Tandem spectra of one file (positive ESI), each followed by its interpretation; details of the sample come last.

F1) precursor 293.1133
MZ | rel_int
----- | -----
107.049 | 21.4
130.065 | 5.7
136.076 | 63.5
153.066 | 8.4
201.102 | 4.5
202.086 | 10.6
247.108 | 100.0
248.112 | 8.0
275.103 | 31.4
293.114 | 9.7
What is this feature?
Likely formula C14H16N2O5 ([M+H]+, ion C14H17N2O5+). Class: Carboxylic acids and derivatives. Estimated probability 0.99. Retention 0.6 min.
Assigned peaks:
- 107.049 = C7H7O+ (C7H10N2O4 lost)
- 130.065 = C9H8N+ (C5H9NO5 lost)
- 136.076 = C8H10NO+ (C6H7NO4 lost)
- 153.066 = C7H9N2O2+ (C7H8O3 lost)
- 201.102 = C12H13N2O+ (C2H4O4 lost)
- 202.086 = C12H12NO2+ (C2H5NO3 lost)
- 247.108 = C13H15N2O3+ (CH2O2 lost)
- 275.103 = C14H15N2O4+ (H2O lost)
- 293.114 = C14H17N2O5+ (precursor)
Possible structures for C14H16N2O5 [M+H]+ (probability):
- O=C(O)CCC1NC(=O)C(Cc2ccc(O)cc2)NC1=O (in silico), p=0.17
- not listed, p=0.83

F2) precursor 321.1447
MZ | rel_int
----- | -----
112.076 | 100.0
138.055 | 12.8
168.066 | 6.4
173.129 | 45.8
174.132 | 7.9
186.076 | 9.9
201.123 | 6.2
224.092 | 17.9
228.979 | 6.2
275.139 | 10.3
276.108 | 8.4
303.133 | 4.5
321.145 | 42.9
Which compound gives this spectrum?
Likely formula C16H20N2O5 ([M+H]+, ion C16H21N2O5+). Estimated probability 0.98. Retention 0.6 min.
Assigned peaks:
- 112.076 = C6H10NO+
- 138.055 = C7H8NO2+ (C9H13NO3 lost)
- 168.066 = C8H10NO3+ (C8H11NO2 lost)
- 173.129 = C8H17N2O2+ (C8H4O3 lost)
- 186.076 = C8H12NO4+ (C8H9NO lost)
- 201.123 = C9H17N2O3+ (C7H4O2 lost)
- 224.092 = C11H14NO4+ (C5H7NO lost)
- 275.139 = C15H19N2O3+ (CH2O2 lost)
- 303.133 = C16H19N2O4+ (H2O lost)
- 321.145 = C16H21N2O5+ (precursor)

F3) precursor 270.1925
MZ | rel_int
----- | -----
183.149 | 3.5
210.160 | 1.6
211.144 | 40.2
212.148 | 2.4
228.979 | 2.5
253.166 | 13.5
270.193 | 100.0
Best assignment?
Likely formula C12H23N5O2 ([M+H]+, ion C12H24N5O2+). Class: Carboxylic acids and derivatives. Estimated probability 0.98. Retention 0.7 min.
Assigned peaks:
- 183.149 = C10H19N2O+ (C2H5N3O lost)
- 210.160 = C11H20N3O+ (CH4N2O lost)
- 211.144 = C11H19N2O2+ (CH5N3 lost)
- 253.166 = C12H21N4O2+ (NH3 lost)
- 270.193 = C12H24N5O2+ (precursor)
Possible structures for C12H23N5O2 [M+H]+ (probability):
- cyclo(L-Leu-Arg), CC(C)CC1NC(=O)C(CCCNC(=N)N)NC1=O, p=0.42
- CCC(C)C1NC(=O)C(CCCNC(=N)N)NC1=O (in silico), p=0.04
- not listed, p=0.54

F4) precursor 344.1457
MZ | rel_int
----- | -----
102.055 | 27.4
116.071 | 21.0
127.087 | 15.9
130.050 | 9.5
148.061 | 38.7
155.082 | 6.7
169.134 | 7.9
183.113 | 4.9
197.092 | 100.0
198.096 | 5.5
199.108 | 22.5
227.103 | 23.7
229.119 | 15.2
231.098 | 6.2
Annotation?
Likely formula C14H21N3O7 ([M+H]+, ion C14H22N3O7+). Estimated probability 0.96. Retention 0.7 min.
Assigned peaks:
- 102.055 = C4H8NO2+
- 116.071 = C5H10NO2+
- 127.087 = C6H11N2O+
- 130.050 = C5H8NO3+
- 148.061 = C5H10NO4+ (C9H12N2O3 lost)
- 155.082 = C7H11N2O2+ (C7H11NO5 lost)
- 169.134 = C9H17N2O+ (C5H5NO6 lost)
- 183.113 = C9H15N2O2+ (C5H7NO5 lost)
- 197.092 = C9H13N2O3+ (C5H9NO4 lost)
- 199.108 = C9H15N2O3+ (C5H7NO4 lost)
- 227.103 = C10H15N2O4+ (C4H7NO3 lost)
- 229.119 = C10H17N2O4+ (C4H5NO3 lost)
- 231.098 = C9H15N2O5+ (C5H7NO2 lost)

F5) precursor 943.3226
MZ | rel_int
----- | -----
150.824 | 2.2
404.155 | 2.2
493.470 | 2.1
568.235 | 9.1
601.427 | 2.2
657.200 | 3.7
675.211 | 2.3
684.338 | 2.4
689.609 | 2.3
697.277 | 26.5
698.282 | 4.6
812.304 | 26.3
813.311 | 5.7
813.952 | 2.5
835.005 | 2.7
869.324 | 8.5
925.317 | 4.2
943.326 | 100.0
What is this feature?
Not annotated. Retention 0.7 min.

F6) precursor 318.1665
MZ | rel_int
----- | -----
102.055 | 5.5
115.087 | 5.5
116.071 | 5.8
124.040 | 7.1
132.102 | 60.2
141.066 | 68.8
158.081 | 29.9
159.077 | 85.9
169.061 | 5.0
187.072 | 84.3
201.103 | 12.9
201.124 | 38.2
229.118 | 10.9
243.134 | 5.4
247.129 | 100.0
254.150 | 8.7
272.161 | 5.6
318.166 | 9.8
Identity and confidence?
Likely formula C13H23N3O6 ([M+H]+, ion C13H24N3O6+). Estimated probability 0.98. Retention 0.9 min.
Assigned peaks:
- 102.055 = C4H8NO2+
- 115.087 = C5H11N2O+
- 116.071 = C5H10NO2+
- 124.040 = C6H6NO2+ (C7H18N2O4 lost)
- 132.102 = C6H14NO2+ (C7H10N2O4 lost)
- 141.066 = C6H9N2O2+ (C7H15NO4 lost)
- 158.081 = C7H12NO3+ (C6H12N2O3 lost)
- 159.077 = C6H11N2O3+ (C7H13NO3 lost)
- 169.061 = C7H9N2O3+ (C6H15NO3 lost)
- 187.072 = C7H11N2O4+ (C6H13NO2 lost)
- 201.103 = C12H13N2O+ (CH11NO5 lost)
- 201.124 = C9H17N2O3+ (C4H7NO3 lost)
- 229.118 = C10H17N2O4+ (C3H7NO2 lost)
- 243.134 = C11H19N2O4+ (C2H5NO2 lost)
- 247.129 = C10H19N2O5+ (C3H5NO lost)
- 254.150 = C12H20N3O3+ (CH2O2 + H2O lost)
- 272.161 = C12H22N3O4+ (CH2O2 lost)
- 318.166 = C13H24N3O6+ (precursor)

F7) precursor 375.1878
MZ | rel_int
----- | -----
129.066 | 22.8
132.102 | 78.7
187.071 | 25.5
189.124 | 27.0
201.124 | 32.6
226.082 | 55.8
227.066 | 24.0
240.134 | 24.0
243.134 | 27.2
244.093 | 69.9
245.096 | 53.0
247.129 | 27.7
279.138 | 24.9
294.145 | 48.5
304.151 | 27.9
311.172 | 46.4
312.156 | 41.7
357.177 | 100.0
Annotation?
Likely formula C15H26N4O7 ([M+H]+, ion C15H27N4O7+). Estimated probability 0.95. Retention 0.9 min.
Assigned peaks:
- 129.066 = C5H9N2O2+
- 132.102 = C6H14NO2+
- 187.071 = C7H11N2O4+ (C8H16N2O3 lost)
- 189.124 = C8H17N2O3+ (C7H10N2O4 lost)
- 201.124 = C9H17N2O3+ (C6H10N2O4 lost)
- 226.082 = C9H12N3O4+ (C6H15NO3 lost)
- 227.066 = C9H11N2O5+ (C6H16N2O2 lost)
- 240.134 = C11H18N3O3+ (C4H9NO4 lost)
- 243.134 = C11H19N2O4+ (C4H8N2O3 lost)
- 244.093 = C9H14N3O5+ (C6H13NO2 lost)
- 247.129 = C10H19N2O5+ (C5H8N2O2 lost)
- 294.145 = C14H20N3O4+ (CH7NO3 lost)
- 304.151 = C12H22N3O6+ (C3H5NO lost)
- 311.172 = C14H23N4O4+ (CH2O2 + H2O lost)
- 312.156 = C14H22N3O5+ (CH5NO2 lost)
- 357.177 = C15H25N4O6+ (H2O lost)

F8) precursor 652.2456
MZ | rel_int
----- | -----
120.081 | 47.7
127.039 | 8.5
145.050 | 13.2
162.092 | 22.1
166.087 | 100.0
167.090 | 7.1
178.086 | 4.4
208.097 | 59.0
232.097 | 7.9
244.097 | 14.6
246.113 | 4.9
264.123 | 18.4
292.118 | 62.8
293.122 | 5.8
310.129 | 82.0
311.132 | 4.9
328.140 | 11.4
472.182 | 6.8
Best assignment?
Ion formula C27H42NO17+; adduct and structure open. Estimated probability 1.00. Retention 0.9 min.
Assigned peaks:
- 120.081 = C8H10N+
- 127.039 = C6H7O3+
- 145.050 = C6H9O4+
- 162.092 = C10H12NO+
- 166.087 = C9H12NO2+
- 178.086 = C10H12NO2+
- 208.097 = C11H14NO3+
- 232.097 = C13H14NO3+
- 244.097 = C14H14NO3+
- 246.113 = C14H16NO3+
- 264.123 = C14H18NO4+
- 292.118 = C15H18NO5+
- 310.129 = C15H20NO6+
- 328.140 = C15H22NO7+
- 472.182 = C21H30NO11+ (C6H12O6 lost)

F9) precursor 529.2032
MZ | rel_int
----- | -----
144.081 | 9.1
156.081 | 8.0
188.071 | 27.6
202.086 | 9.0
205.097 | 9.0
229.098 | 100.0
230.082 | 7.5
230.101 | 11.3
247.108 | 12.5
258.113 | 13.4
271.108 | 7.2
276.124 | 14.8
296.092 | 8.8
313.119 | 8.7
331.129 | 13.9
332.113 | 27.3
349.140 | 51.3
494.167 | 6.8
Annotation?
Likely formula C23H32N2O12 ([M+H]+, ion C23H33N2O12+). Estimated probability 0.97. Retention 0.9 min.
Assigned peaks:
- 144.081 = C10H10N+
- 156.081 = C11H10N+
- 188.071 = C11H10NO2+
- 202.086 = C12H12NO2+
- 205.097 = C11H13N2O2+
- 229.098 = C13H13N2O2+
- 230.082 = C13H12NO3+
- 247.108 = C13H15N2O3+
- 258.113 = C15H16NO3+
- 271.108 = C15H15N2O3+
- 276.124 = C15H18NO4+
- 331.129 = C17H19N2O5+ (C6H14O7 lost)
- 332.113 = C17H18NO6+ (C6H15NO6 lost)
- 349.140 = C17H21N2O6+ (C6H12O6 lost)
- 494.167 = C23H28NO11+ (H2O + NH3 lost)

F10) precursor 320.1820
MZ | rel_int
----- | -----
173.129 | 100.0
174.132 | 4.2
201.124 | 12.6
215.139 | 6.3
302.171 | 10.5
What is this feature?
Likely formula C13H25N3O6 ([M+H]+, ion C13H26N3O6+). Estimated probability 1.00. Retention 0.9 min.
Assigned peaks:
- 173.129 = C8H17N2O2+ (C5H9NO4 lost)
- 201.124 = C9H17N2O3+ (C4H9NO3 lost)
- 215.139 = C10H19N2O3+ (C3H7NO3 lost)
- 302.171 = C13H24N3O5+ (H2O lost)
Possible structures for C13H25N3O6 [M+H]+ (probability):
- Ser-Leu-Thr, CC(C)CC(NC(=O)C(N)CO)C(=O)NC(C(=O)O)C(C)O, p=0.06
- Ser-Ile-Thr, CCC(C)C(NC(=O)C(N)CO)C(=O)NC(C(=O)O)C(C)O, p=0.04
- not listed, p=0.90

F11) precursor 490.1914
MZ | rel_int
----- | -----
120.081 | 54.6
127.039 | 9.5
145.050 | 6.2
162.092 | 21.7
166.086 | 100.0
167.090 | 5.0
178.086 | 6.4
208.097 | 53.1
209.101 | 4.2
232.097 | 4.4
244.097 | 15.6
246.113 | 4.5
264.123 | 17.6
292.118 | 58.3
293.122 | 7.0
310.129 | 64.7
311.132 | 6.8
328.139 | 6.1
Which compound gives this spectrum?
Likely formula C21H31NO12 ([M+H]+, ion C21H32NO12+). Class: Carboxylic acids and derivatives. Estimated probability 0.99. Retention 0.9 min.
Assigned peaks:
- 120.081 = C8H10N+
- 127.039 = C6H7O3+
- 145.050 = C6H9O4+
- 162.092 = C10H12NO+
- 166.086 = C9H12NO2+
- 178.086 = C10H12NO2+
- 208.097 = C11H14NO3+
- 232.097 = C13H14NO3+
- 244.097 = C14H14NO3+
- 246.113 = C14H16NO3+
- 264.123 = C14H18NO4+
- 292.118 = C15H18NO5+ (C6H14O7 lost)
- 310.129 = C15H20NO6+ (C6H12O6 lost)
- 328.139 = C15H22NO7+ (C6H10O5 lost)
Possible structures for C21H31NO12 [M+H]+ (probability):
- O=C(O)C(Cc1ccccc1)NCC1(O)OCC(O)C(OC2OC(CO)C(O)C(O)C2O)C1O, p=0.09
- O=C(O)C(Cc1ccccc1)NC1OC(CO)C(OC2OC(CO)C(O)C(O)C2O)C(O)C1O, p=0.03
- not listed, p=0.88

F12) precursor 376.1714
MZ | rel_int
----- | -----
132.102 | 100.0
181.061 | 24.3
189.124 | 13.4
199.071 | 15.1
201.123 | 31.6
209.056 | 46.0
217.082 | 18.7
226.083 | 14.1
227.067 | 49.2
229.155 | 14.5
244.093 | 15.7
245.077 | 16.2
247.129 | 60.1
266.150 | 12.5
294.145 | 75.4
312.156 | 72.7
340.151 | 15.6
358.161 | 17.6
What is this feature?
Likely formula C15H25N3O8 ([M+H]+, ion C15H26N3O8+). Class: Polypeptides. Estimated probability 0.99. Retention 1.0 min.
Assigned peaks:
- 132.102 = C6H14NO2+
- 181.061 = C8H9N2O3+ (C7H17NO5 lost)
- 189.124 = C8H17N2O3+ (C7H9NO5 lost)
- 199.071 = C8H11N2O4+ (C7H15NO4 lost)
- 201.123 = C9H17N2O3+ (C6H9NO5 lost)
- 217.082 = C8H13N2O5+ (C7H13NO3 lost)
- 226.083 = C9H12N3O4+ (C6H14O4 lost)
- 227.067 = C9H11N2O5+ (C6H15NO3 lost)
- 229.155 = C11H21N2O3+ (C4H5NO5 lost)
- 244.093 = C9H14N3O5+ (C6H12O3 lost)
- 245.077 = C9H13N2O6+ (C6H13NO2 lost)
- 247.129 = C10H19N2O5+ (C5H7NO3 lost)
- 266.150 = C13H20N3O3+ (C2H6O5 lost)
- 294.145 = C14H20N3O4+ (CH6O4 lost)
- 312.156 = C14H22N3O5+ (CH2O2 + H2O lost)
- 340.151 = C15H22N3O6+ (2 H2O lost)
- 358.161 = C15H24N3O7+ (H2O lost)

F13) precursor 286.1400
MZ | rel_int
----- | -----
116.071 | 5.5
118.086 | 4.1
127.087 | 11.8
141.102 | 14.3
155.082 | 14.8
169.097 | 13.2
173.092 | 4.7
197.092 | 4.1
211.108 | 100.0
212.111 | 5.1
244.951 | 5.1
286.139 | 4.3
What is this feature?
Ion formula C12H20N3O5+; adduct and structure open. Estimated probability 0.97. Retention 1.0 min.
Assigned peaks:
- 116.071 = C5H10NO2+ (C7H10N2O3 lost)
- 118.086 = C5H12NO2+ (C7H8N2O3 lost)
- 127.087 = C6H11N2O+ (C6H9NO4 lost)
- 141.102 = C7H13N2O+ (C5H7NO4 lost)
- 155.082 = C7H11N2O2+ (C5H9NO3 lost)
- 169.097 = C8H13N2O2+ (C4H7NO3 lost)
- 173.092 = C7H13N2O3+ (C5H7NO2 lost)
- 197.092 = C9H13N2O3+ (C3H7NO2 lost)
- 211.108 = C10H15N2O3+ (C2H5NO2 lost)
- 286.139 = C12H20N3O5+ (precursor)

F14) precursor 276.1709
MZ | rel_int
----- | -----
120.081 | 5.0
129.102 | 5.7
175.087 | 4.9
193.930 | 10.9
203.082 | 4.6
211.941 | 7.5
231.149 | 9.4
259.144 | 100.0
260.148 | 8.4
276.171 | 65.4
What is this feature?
Likely formula C15H21N3O2 ([M+H]+, ion C15H22N3O2+). Class: Carboxylic acids and derivatives. Estimated probability 0.70. Retention 1.1 min.
Assigned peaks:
- 120.081 = C8H10N+ (C7H12N2O2 lost)
- 129.102 = C6H13N2O+ (C9H9NO lost)
- 175.087 = C10H11N2O+ (C5H11NO lost)
- 203.082 = C11H11N2O2+ (C4H11N lost)
- 231.149 = C14H19N2O+ (CH3NO lost)
- 259.144 = C15H19N2O2+ (NH3 lost)
- 276.171 = C15H22N3O2+ (precursor)
Possible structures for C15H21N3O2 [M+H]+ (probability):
- 3-(4-aminobutyl)-6-benzylpiperazine-2,5-dione, NCCCCC1NC(=O)C(Cc2ccccc2)NC1=O, p=0.39
- not listed, p=0.61

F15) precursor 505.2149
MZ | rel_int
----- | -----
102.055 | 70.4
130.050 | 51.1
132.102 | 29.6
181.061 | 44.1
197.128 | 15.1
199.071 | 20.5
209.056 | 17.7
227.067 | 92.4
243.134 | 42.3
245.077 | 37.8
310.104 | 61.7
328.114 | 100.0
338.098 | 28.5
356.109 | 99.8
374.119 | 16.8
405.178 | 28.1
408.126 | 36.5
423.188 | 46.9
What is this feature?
Likely formula C20H32N4O11 ([M+H]+, ion C20H33N4O11+). Class: Polypeptides. Estimated probability 0.99. Retention 1.3 min.
Assigned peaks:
- 102.055 = C4H8NO2+
- 130.050 = C5H8NO3+
- 132.102 = C6H14NO2+
- 181.061 = C8H9N2O3+
- 197.128 = C10H17N2O2+
- 199.071 = C8H11N2O4+
- 209.056 = C9H9N2O4+
- 227.067 = C9H11N2O5+
- 243.134 = C11H19N2O4+
- 245.077 = C9H13N2O6+
- 310.104 = C13H16N3O6+ (C7H17NO5 lost)
- 328.114 = C13H18N3O7+ (C7H15NO4 lost)
- 356.109 = C14H18N3O8+ (C6H15NO3 lost)
- 374.119 = C14H20N3O9+ (C6H13NO2 lost)
- 405.178 = C19H25N4O6+ (CH8O5 lost)
- 408.126 = C14H22N3O11+ (C6H11N lost)

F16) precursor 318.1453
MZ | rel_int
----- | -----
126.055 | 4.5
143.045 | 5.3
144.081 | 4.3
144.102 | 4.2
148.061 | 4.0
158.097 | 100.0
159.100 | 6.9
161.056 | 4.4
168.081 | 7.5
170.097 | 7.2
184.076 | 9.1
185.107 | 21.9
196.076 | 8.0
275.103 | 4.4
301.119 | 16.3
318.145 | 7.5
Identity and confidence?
Likely formula C16H19N3O4 ([M+H]+, ion C16H20N3O4+). Class: Harmala alkaloids. Estimated probability 0.99. Retention 1.3 min.
Assigned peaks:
- 126.055 = C6H8NO2+ (C10H12N2O2 lost)
- 143.045 = C5H7N2O3+ (C11H13NO lost)
- 144.081 = C10H10N+ (C6H10N2O4 lost)
- 144.102 = C7H14NO2+ (C9H6N2O2 lost)
- 148.061 = C5H10NO4+ (C11H10N2 lost)
- 158.097 = C11H12N+ (C5H8N2O4 lost)
- 161.056 = C5H9N2O4+ (C11H11N lost)
- 168.081 = C12H10N+ (C4H10N2O4 lost)
- 170.097 = C12H12N+ (C4H8N2O4 lost)
- 184.076 = C12H10NO+ (C4H10N2O3 lost)
- 185.107 = C12H13N2+ (C4H7NO4 lost)
- 196.076 = C13H10NO+ (C3H10N2O3 lost)
- 275.103 = C14H15N2O4+ (C2H5N lost)
- 301.119 = C16H17N2O4+ (NH3 lost)
- 318.145 = C16H20N3O4+ (precursor)
Possible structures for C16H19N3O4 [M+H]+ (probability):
- CC1NC(C(=O)NC(CO)C(=O)O)Cc2c1[nH]c1ccccc21 (in silico), p=0.14
- not listed, p=0.86

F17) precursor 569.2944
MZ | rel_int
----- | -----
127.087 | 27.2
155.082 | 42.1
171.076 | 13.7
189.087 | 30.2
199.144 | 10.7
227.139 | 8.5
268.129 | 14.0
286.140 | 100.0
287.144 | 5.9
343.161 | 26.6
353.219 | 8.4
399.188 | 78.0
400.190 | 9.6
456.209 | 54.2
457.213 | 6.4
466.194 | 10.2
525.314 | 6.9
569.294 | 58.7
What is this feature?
Likely formula C25H40N6O9 ([M+H]+, ion C25H41N6O9+). Estimated probability 0.94. Retention 1.4 min.
Assigned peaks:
- 127.087 = C6H11N2O+
- 155.082 = C7H11N2O2+
- 171.076 = C7H11N2O3+
- 189.087 = C7H13N2O4+
- 199.144 = C10H19N2O2+
- 227.139 = C11H19N2O3+
- 268.129 = C12H18N3O4+
- 286.140 = C12H20N3O5+
- 343.161 = C14H23N4O6+
- 399.188 = C17H27N4O7+ (C8H14N2O2 lost)
- 456.209 = C19H30N5O8+ (C6H11NO lost)
- 466.194 = C20H28N5O8+ (C5H13NO lost)
- 569.294 = C25H41N6O9+ (precursor)

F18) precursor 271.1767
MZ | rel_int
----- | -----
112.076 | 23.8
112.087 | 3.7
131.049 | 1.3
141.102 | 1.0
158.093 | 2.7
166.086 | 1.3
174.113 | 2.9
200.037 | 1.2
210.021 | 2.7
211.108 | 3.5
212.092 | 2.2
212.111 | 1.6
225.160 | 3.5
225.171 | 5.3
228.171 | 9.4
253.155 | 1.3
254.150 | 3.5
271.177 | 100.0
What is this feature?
Ion C12H23N4O3+; neutral C12H22N4O3, RDBE 4; structure open. Retention 1.4 min.
Assigned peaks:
- 112.076 = C6H10NO+ (C6H13N3O2 lost)
- 112.087 = C5H10N3+ (C7H13NO3 lost)
- 131.049 = C9H7O+ (C3H16N4O2 lost)
- 141.102 = C7H13N2O+ (C5H10N2O2 lost)
- 158.093 = C6H12N3O2+ (C6H11NO lost)
- 166.086 = C9H12NO2+ (C3H11N3O lost)
- 174.113 = C8H16NO3+ (C4H7N3 lost)
- 211.108 = C10H15N2O3+ (C2H8N2 lost)
- 225.171 = C11H21N4O+ (CH2O2 lost)
- 228.171 = C11H22N3O2+ (HNCO lost)
- 254.150 = C12H20N3O3+ (NH3 lost)
- 271.177 = C12H23N4O3+ (precursor)

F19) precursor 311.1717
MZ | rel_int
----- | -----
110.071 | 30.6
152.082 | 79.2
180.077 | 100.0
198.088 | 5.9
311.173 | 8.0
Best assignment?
Likely formula C14H22N4O4 ([M+H]+, ion C14H23N4O4+). Estimated probability 0.99. Retention 1.5 min.
Assigned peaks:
- 110.071 = C5H8N3+
- 152.082 = C7H10N3O+ (C7H13NO3 lost)
- 180.077 = C8H10N3O2+ (C6H13NO2 lost)
- 198.088 = C8H12N3O3+ (C6H11NO lost)
- 311.173 = C14H23N4O4+ (precursor)
Possible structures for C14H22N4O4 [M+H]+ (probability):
- CC(=O)NC(Cc1cnc[nH]1)C(=O)NC(CC(C)C)C(=O)O (in silico), p=0.06
- CCC(C)C(NC(=O)C(Cc1cnc[nH]1)NC(C)=O)C(=O)O (in silico), p=0.05
- not listed, p=0.89

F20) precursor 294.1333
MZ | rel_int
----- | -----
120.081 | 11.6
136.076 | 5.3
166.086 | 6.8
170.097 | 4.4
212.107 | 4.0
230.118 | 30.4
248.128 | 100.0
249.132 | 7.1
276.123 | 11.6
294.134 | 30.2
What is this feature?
Likely formula C15H19NO5 ([M+H]+, ion C15H20NO5+). Estimated probability 0.95. Retention 1.5 min.
Assigned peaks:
- 120.081 = C8H10N+ (C7H10O5 lost)
- 136.076 = C8H10NO+ (C7H10O4 lost)
- 166.086 = C9H12NO2+ (C6H8O3 lost)
- 170.097 = C12H12N+ (C3H8O5 lost)
- 212.107 = C14H14NO+ (CH6O4 lost)
- 230.118 = C14H16NO2+ (CH2O2 + H2O lost)
- 248.128 = C14H18NO3+ (CH2O2 lost)
- 276.123 = C15H18NO4+ (H2O lost)
- 294.134 = C15H20NO5+ (precursor)

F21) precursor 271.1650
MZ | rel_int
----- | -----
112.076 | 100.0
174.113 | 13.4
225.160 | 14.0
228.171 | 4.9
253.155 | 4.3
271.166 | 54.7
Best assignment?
Likely formula C13H22N2O4 ([M+H]+, ion C13H23N2O4+). Estimated probability 0.98. Retention 1.5 min.
Assigned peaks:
- 112.076 = C6H10NO+ (C7H13NO3 lost)
- 174.113 = C8H16NO3+ (C5H7NO lost)
- 225.160 = C12H21N2O2+ (CH2O2 lost)
- 253.155 = C13H21N2O3+ (H2O lost)
- 271.166 = C13H23N2O4+ (precursor)

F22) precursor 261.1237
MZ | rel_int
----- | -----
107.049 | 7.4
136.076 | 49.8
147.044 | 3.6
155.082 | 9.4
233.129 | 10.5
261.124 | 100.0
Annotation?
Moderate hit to cyclo(tyrosyl-prolyl), c1cc(CC2N=C(O)C3CCCN3C2=O)ccc1O; C14H16N2O3 as [M+H]+. The formula is firmer than the structure. Retention 1.6 min.
Assigned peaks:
- 107.049 = C7H7O+ (C7H10N2O2 lost)
- 136.076 = C8H10NO+ (C6H7NO2 lost)
- 147.044 = C9H7O2+ (C5H10N2O lost)
- 155.082 = C7H11N2O2+ (C7H6O lost)
- 233.129 = C13H17N2O2+ (CO lost)
- 261.124 = C14H17N2O3+ (precursor)

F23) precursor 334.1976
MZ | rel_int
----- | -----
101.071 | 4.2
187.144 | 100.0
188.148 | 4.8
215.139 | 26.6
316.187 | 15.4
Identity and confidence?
Likely formula C14H27N3O6 ([M+H]+, ion C14H28N3O6+). Class: Polypeptides. Estimated probability 0.96. Retention 1.6 min.
Assigned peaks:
- 101.071 = C4H9N2O+
- 187.144 = C9H19N2O2+ (C5H9NO4 lost)
- 215.139 = C10H19N2O3+ (C4H9NO3 lost)
- 316.187 = C14H26N3O5+ (H2O lost)
Possible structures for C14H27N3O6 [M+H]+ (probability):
- Thr-Leu-Thr, CC(C)CC(NC(=O)C(N)C(C)O)C(=O)NC(C(=O)O)C(C)O, p=0.19
- Thr-Ile-Thr, CCC(C)C(NC(=O)C(N)C(C)O)C(=O)NC(C(=O)O)C(C)O, p=0.11
- not listed, p=0.70

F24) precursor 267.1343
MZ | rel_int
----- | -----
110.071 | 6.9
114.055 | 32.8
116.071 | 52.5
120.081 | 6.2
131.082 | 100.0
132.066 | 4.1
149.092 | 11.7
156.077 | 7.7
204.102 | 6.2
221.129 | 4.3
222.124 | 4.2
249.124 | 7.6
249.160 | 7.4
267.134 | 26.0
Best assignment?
Likely formula C13H18N2O4 ([M+H]+, ion C13H19N2O4+). Class: Carboxylic acids and derivatives. Estimated probability 0.95. Retention 1.6 min.
Assigned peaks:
- 114.055 = C5H8NO2+ (C8H11NO2 lost)
- 116.071 = C5H10NO2+ (C8H9NO2 lost)
- 120.081 = C8H10N+ (C5H9NO4 lost)
- 131.082 = C5H11N2O2+ (C8H8O2 lost)
- 132.066 = C5H10NO3+ (C8H9NO lost)
- 149.092 = C5H13N2O3+ (C8H6O lost)
- 204.102 = C12H14NO2+ (CH5NO2 lost)
- 221.129 = C12H17N2O2+ (CH2O2 lost)
- 249.124 = C13H17N2O3+ (H2O lost)
- 267.134 = C13H19N2O4+ (precursor)
Possible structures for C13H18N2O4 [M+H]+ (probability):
- NC(CCCN(O)C(=O)Cc1ccccc1)C(=O)O (in silico), p=0.22
- 2-amino-5-[(2-phenylacetyl)oxyamino]pentanoic acid, NC(CCCNOC(=O)Cc1ccccc1)C(=O)O, p=0.04
- not listed, p=0.74

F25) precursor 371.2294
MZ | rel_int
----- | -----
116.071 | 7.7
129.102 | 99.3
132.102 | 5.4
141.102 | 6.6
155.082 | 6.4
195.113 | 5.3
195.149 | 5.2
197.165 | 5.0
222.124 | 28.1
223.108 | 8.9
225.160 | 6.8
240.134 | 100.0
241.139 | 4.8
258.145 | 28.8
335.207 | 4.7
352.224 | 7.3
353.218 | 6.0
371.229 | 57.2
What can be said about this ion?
Ion formula C17H31N4O5+; adduct and structure open. Estimated probability 1.00. Retention 1.6 min.
Assigned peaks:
- 116.071 = C5H10NO2+
- 129.102 = C6H13N2O+
- 132.102 = C6H14NO2+
- 141.102 = C7H13N2O+
- 155.082 = C7H11N2O2+
- 195.113 = C10H15N2O2+ (C7H16N2O3 lost)
- 195.149 = C11H19N2O+ (C6H12N2O4 lost)
- 197.165 = C11H21N2O+ (C6H10N2O4 lost)
- 222.124 = C11H16N3O2+ (C6H15NO3 lost)
- 223.108 = C11H15N2O3+ (C6H16N2O2 lost)
- 225.160 = C12H21N2O2+ (C5H10N2O3 lost)
- 240.134 = C11H18N3O3+ (C6H13NO2 lost)
- 258.145 = C11H20N3O4+ (C6H11NO lost)
- 335.207 = C17H27N4O3+ (2 H2O lost)
- 353.218 = C17H29N4O4+ (H2O lost)
- 371.229 = C17H31N4O5+ (precursor)

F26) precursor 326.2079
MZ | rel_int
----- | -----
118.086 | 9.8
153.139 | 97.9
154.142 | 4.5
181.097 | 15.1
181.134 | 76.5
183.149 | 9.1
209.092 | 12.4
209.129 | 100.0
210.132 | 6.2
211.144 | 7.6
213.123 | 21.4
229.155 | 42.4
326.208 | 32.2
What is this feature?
Likely formula C16H27N3O4 ([M+H]+, ion C16H28N3O4+). Estimated probability 1.00. Retention 1.6 min.
Assigned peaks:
- 118.086 = C5H12NO2+
- 153.139 = C9H17N2+ (C7H11NO4 lost)
- 181.097 = C9H13N2O2+ (C7H15NO2 lost)
- 181.134 = C10H17N2O+ (C6H11NO3 lost)
- 183.149 = C10H19N2O+ (C6H9NO3 lost)
- 209.092 = C10H13N2O3+ (C6H15NO lost)
- 209.129 = C11H17N2O2+ (C5H11NO2 lost)
- 211.144 = C11H19N2O2+ (C5H9NO2 lost)
- 213.123 = C10H17N2O3+ (C6H11NO lost)
- 229.155 = C11H21N2O3+ (C5H7NO lost)
- 326.208 = C16H28N3O4+ (precursor)

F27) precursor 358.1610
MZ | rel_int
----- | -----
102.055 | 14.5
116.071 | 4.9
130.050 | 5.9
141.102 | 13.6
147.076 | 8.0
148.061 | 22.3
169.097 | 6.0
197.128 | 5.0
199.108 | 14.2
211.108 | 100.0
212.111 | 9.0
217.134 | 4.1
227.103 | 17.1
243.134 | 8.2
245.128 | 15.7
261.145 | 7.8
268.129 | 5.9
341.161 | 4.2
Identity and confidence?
Best ion formula, uncertain: C15H24N3O7+. Estimated probability 0.53. Retention 1.7 min.
Assigned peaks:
- 102.055 = C4H8NO2+
- 116.071 = C5H10NO2+
- 130.050 = C5H8NO3+
- 141.102 = C7H13N2O+
- 147.076 = C5H11N2O3+
- 148.061 = C5H10NO4+
- 169.097 = C8H13N2O2+ (C7H11NO5 lost)
- 197.128 = C10H17N2O2+ (C5H7NO5 lost)
- 199.108 = C9H15N2O3+ (C6H9NO4 lost)
- 211.108 = C10H15N2O3+ (C5H9NO4 lost)
- 217.134 = C13H17N2O+ (C2H7NO6 lost)
- 227.103 = C10H15N2O4+ (C5H9NO3 lost)
- 243.134 = C11H19N2O4+ (C4H5NO3 lost)
- 245.128 = C14H17N2O2+ (CH7NO5 lost)
- 261.145 = C11H21N2O5+ (C4H3NO2 lost)
- 268.129 = C12H18N3O4+ (C3H6O3 lost)

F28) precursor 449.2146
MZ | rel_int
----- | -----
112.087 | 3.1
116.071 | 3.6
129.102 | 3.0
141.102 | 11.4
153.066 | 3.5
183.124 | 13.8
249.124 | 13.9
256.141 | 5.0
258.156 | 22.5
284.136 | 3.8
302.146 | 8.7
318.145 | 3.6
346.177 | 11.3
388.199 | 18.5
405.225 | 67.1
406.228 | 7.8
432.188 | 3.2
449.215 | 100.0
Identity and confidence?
Likely formula C20H28N6O6 ([M+H]+, ion C20H29N6O6+). Estimated probability 0.97. Retention 1.7 min.
Assigned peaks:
- 112.087 = C5H10N3+
- 116.071 = C5H10NO2+
- 129.102 = C6H13N2O+
- 141.102 = C7H13N2O+
- 153.066 = C7H9N2O2+
- 183.124 = C8H15N4O+
- 249.124 = C13H17N2O3+
- 256.141 = C10H18N5O3+ (C10H11NO3 lost)
- 258.156 = C10H20N5O3+ (C10H9NO3 lost)
- 284.136 = C11H18N5O4+ (C9H11NO2 lost)
- 302.146 = C11H20N5O5+ (C9H9NO lost)
- 318.145 = C16H20N3O4+ (C4H9N3O2 lost)
- 346.177 = C18H24N3O4+ (C2H5N3O2 lost)
- 388.199 = C19H26N5O4+ (CH3NO2 lost)
- 405.225 = C19H29N6O4+ (CO2 lost)
- 432.188 = C20H26N5O6+ (NH3 lost)
- 449.215 = C20H29N6O6+ (precursor)

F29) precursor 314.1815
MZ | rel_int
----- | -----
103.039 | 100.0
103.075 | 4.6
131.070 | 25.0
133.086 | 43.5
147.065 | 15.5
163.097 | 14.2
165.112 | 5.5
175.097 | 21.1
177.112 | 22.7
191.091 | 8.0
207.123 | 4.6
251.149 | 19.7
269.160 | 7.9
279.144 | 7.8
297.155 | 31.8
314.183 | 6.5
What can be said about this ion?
Likely formula C12H24O8 ([M+NH4]+, ion C12H28NO8+). Estimated probability 0.97. Retention 1.7 min.
Assigned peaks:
- 103.039 = C4H7O3+
- 103.075 = C5H11O2+
- 131.070 = C6H11O3+ (C6H17NO5 lost)
- 133.086 = C6H13O3+ (C6H15NO5 lost)
- 147.065 = C6H11O4+ (C6H17NO4 lost)
- 163.097 = C7H15O4+ (C5H13NO4 lost)
- 165.112 = C7H17O4+ (C5H11NO4 lost)
- 177.112 = C8H17O4+ (C4H11NO4 lost)
- 207.123 = C9H19O5+ (C3H9NO3 lost)
- 251.149 = C11H23O6+ (CH5NO2 lost)
- 269.160 = C11H25O7+ (CH3NO lost)
- 279.144 = C12H23O7+ (H2O + NH3 lost)
- 297.155 = C12H25O8+ (NH3 lost)
- 314.183 = C12H28NO8+ (precursor)

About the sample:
Source: Mitsuaria sp. BK041
Instrument: Q Exactive
Strain: Mitsuaria sp. BK041
Extract: methanol-water (1:1)
Method: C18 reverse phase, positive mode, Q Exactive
Material: culture supernatant
Medium: R2A
Title: Populus trees 153 microbial isolates
